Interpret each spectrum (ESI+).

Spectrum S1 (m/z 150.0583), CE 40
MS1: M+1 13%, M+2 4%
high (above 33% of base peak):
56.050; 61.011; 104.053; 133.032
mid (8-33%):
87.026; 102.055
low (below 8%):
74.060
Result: Neutral formula C5H11NO2S ([M+H]+); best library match Methionine, SMILES CSCCC(N)C(=O)O. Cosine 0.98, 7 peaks. It comes off at 455 s.
Annotated peaks: 133.032: C5H9O2S+; 104.053: C4H10NS+; 102.055: C4H8NO2+; 87.026: C4H7S+; 74.060: C3H8NO+; 61.011: C2H5S+; 56.050: C3H6N+

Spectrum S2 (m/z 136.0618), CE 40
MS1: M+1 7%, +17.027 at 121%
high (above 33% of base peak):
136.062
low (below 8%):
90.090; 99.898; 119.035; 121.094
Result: Ion formula C5H6N5+; adduct and structure open. It comes off at 457 s.
Annotated peaks: 136.062: C5H6N5+ (precursor); 119.035: C5H3N4+

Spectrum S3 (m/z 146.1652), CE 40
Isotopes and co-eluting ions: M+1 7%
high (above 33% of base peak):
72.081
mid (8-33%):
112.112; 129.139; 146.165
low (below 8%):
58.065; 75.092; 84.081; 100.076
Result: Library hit: spermidine; C7H19N3; [M+H]+; C(CCN)CNCCCN. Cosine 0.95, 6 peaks. It comes off at 457 s.
Annotated peaks: 146.165: C7H20N3+ (precursor); 129.139: C7H17N2+; 75.092: C3H11N2+; 72.081: C4H10N+; 58.065: C3H8N+

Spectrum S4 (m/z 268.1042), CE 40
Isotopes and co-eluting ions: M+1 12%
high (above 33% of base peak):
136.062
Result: Ion formula C10H14N5O4+; adduct and structure open. It comes off at 459 s.
Candidates for C10H13N5O4 [M+H]+, with the chance of each: 2-(hydroxymethyl)-5-(2-imino-1H-purin-9-yl)oxolane-3,4-diol, N=c1nc2c(c[nH]1)ncn2C1OC(CO)C(O)C1O: 12%; Adenosine, Nc1ncnc2c1ncn2C1OC(CO)C(O)C1O: 7%; 2-(6-aminopurin-9-yl)oxane-3,4,5-triol, Nc1ncnc2c1ncn2C1OCC(O)C(O)C1O: 6%; something else: 75%
Annotated peaks: 136.062: C5H6N5+

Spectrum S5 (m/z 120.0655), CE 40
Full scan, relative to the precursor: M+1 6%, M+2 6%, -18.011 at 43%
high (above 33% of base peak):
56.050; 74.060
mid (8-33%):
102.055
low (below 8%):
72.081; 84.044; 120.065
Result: C4H10NO3+; most likely C4H9NO3 as [M+H]+. No structure assigned. It comes off at 465 s.
Candidates for C4H9NO3 [M+H]+, with the chance of each: threonine, CC(O)C(N)C(=O)O: 16%; something else: 84%
Annotated peaks: 120.065: C4H10NO3+ (precursor); 102.055: C4H8NO2+; 84.044: C4H6NO+; 74.060: C3H8NO+; 56.050: C3H6N+

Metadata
Species: Homo sapiens
Acquired on: Thermo Q Exactive Plus Orbitrap
Preparation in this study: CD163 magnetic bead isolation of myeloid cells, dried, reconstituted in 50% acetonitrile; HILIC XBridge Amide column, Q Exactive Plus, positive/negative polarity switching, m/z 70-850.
Material: tumor-infiltrating myeloid cells
Clinical group: glioblastoma
Sample: treatment: Tumor; chromatography: HILIC; Water''s Xbridge amide (100 x 3mm, 3.5 um)
Data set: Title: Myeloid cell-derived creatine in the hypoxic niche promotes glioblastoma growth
